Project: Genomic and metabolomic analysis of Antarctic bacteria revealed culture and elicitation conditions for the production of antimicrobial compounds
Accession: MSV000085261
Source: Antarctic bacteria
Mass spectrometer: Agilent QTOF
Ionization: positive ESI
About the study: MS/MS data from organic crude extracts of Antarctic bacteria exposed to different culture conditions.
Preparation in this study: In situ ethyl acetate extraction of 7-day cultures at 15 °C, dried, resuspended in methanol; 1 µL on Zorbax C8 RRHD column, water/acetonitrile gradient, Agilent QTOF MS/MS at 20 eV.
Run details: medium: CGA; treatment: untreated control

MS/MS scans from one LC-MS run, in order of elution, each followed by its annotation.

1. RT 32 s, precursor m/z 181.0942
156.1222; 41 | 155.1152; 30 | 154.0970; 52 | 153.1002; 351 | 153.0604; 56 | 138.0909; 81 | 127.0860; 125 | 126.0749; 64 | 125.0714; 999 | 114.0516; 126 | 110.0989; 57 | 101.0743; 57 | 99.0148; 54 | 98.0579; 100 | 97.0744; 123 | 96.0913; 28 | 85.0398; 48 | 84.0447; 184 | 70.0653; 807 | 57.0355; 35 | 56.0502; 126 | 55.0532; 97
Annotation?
The ion is C9H13N2O2+.
Peak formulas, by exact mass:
- m/z 55.0532 C4H7+ (C5H6N2O2 lost)
- m/z 56.0502 C3H6N+ (C6H7NO2 lost)
- m/z 70.0653 C4H8N+ (C5H5NO2 lost)
- m/z 84.0447 C4H6NO+ (C5H7NO lost)
- m/z 85.0398 C3H5N2O+ (C6H8O lost)
- m/z 97.0744 C5H9N2+ (C4H4O2 lost)
- m/z 125.0714 C6H9N2O+ (C3H4O lost)
- m/z 127.0860 C6H11N2O+ (C3H2O lost)
- m/z 138.0909 C8H12NO+ (HNCO lost)
- m/z 153.1002 C8H13N2O+ (CO lost)

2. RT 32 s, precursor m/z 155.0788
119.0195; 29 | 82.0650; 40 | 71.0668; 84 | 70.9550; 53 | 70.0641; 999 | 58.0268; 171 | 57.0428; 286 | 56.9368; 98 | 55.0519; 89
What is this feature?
Unassigned.

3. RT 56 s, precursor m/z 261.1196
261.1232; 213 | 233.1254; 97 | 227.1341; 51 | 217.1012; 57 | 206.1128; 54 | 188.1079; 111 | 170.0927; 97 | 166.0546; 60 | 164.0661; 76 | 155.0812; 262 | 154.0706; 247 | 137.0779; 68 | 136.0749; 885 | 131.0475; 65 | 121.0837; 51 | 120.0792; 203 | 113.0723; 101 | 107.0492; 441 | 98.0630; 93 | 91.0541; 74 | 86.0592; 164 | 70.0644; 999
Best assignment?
cyclo(tyrosyl-prolyl), O=C1NC(Cc2ccc(O)cc2)C(=O)N2CCCC12 or a close isomer (C14H16N2O3, [M+H]+).
Candidates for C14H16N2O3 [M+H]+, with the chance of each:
- cyclo(tyrosyl-prolyl), O=C1NC(Cc2ccc(O)cc2)C(=O)N2CCCC12: 0.95
- none of these: 0.05
Peak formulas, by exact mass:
- m/z 70.0644 C4H8N+ (C10H9NO3 lost)
- m/z 86.0592 C4H8NO+ (C10H9NO2 lost)
- m/z 91.0541 C7H7+ (C7H10N2O3 lost)
- m/z 107.0492 C7H7O+ (C7H10N2O2 lost)
- m/z 120.0792 C8H10N+ (C6H7NO3 lost)
- m/z 131.0475 C9H7O+ (C5H10N2O2 lost)
- m/z 136.0749 C8H10NO+ (C6H7NO2 lost)
- m/z 155.0812 C7H11N2O2+ (C7H6O lost)
- m/z 188.1079 C12H14NO+ (C2H3NO2 lost)
- m/z 233.1254 C13H17N2O2+ (CO lost)
- m/z 261.1232 precursor

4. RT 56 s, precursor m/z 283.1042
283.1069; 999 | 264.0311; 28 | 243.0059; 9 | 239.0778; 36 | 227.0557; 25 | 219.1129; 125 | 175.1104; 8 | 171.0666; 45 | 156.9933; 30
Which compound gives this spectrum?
cyclo(tyrosyl-prolyl), O=C1NC(Cc2ccc(O)cc2)C(=O)N2CCCC12 or a close isomer (C14H16N2O3, [M+Na]+). Another ion of the same compound would help confirm this.
Peak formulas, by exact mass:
- m/z 219.1129 C12H15N2O2+ (C2HNaO lost)
- m/z 239.0778 C12H12N2NaO2+ (C2H4O lost)
- m/z 283.1069 precursor

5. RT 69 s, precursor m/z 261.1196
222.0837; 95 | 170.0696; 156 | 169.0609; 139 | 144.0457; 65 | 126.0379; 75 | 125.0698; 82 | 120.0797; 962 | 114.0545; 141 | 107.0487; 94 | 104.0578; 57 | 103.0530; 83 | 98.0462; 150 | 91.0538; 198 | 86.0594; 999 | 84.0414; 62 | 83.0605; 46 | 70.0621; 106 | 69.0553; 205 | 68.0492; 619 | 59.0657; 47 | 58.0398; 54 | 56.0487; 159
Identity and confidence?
C14H17N2O3+; most likely C14H16N2O3 as [M+H]+. No structure assigned. Class: Carboxylic acids and derivatives.
Candidates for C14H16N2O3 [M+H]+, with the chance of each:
- cyclo(Phe-4-Hyp), O=C1C(Cc2ccccc2)N=C(O)C2CC(O)CN12: 0.44
- cyclo(-L-Phe-D-6-Hyp), O=C1C(Cc2ccccc2)N=C(O)C2(O)CCCN12: 0.21
- O=C1NC(Cc2ccccc2)C(=O)N2CCC(O)C12: 0.07
- 3S-hydroxylcyclo(S-Pro-S-Phe), O=C1NC(Cc2ccccc2)C(=O)N2C(O)CCC12: 0.06
- none of these: 0.22
Peak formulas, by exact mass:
- m/z 56.0487 C3H6N+
- m/z 68.0492 C4H6N+ (C10H11NO3 lost)
- m/z 83.0605 C4H7N2+ (C10H10O3 lost)
- m/z 86.0594 C4H8NO+ (C10H9NO2 lost)
- m/z 91.0538 C7H7+ (C7H10N2O3 lost)
- m/z 103.0530 C8H7+ (C6H10N2O3 lost)
- m/z 107.0487 C7H7O+ (C7H10N2O2 lost)
- m/z 114.0545 C5H8NO2+ (C9H9NO lost)
- m/z 120.0797 C8H10N+ (C6H7NO3 lost)
- m/z 125.0698 C6H9N2O+ (C8H8O2 lost)
- m/z 169.0609 C7H9N2O3+ (C7H8 lost)

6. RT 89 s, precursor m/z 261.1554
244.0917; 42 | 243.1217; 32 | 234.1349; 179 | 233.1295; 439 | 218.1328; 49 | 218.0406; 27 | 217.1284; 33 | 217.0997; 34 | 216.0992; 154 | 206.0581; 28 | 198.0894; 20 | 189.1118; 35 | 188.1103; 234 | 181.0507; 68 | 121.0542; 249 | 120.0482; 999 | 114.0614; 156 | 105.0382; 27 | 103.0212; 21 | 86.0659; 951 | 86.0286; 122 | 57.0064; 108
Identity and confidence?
Not annotated.

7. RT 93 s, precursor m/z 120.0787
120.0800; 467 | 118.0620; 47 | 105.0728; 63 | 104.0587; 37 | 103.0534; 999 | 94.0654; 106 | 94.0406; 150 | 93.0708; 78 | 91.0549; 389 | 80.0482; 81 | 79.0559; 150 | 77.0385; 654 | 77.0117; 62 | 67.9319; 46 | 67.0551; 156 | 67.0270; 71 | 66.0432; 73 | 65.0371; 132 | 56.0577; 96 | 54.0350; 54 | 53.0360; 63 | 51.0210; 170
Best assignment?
The ion is C8H10N+.
Peak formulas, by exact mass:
- m/z 54.0350 C3H4N+ (C5H6 lost)
- m/z 65.0371 C5H5+ (C3H5N lost)
- m/z 67.0551 C5H7+ (C3H3N lost)
- m/z 77.0385 C6H5+ (C2H5N lost)
- m/z 80.0482 C5H6N+ (C3H4 lost)
- m/z 91.0549 C7H7+ (CH3N lost)
- m/z 93.0708 C7H9+ (HCN lost)
- m/z 94.0654 C6H8N+ (C2H2 lost)
- m/z 103.0534 C8H7+ (NH3 lost)
- m/z 120.0800 precursor

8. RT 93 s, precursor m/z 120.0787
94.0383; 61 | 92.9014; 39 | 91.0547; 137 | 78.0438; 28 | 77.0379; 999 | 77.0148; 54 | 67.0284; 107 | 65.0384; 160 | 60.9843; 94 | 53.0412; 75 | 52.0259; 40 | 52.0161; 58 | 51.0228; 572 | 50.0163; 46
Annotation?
The ion is C8H10N+.
Peak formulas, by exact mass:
- m/z 51.0228 C4H3+ (C4H7N lost)
- m/z 65.0384 C5H5+ (C3H5N lost)
- m/z 77.0379 C6H5+ (C2H5N lost)
- m/z 91.0547 C7H7+ (CH3N lost)
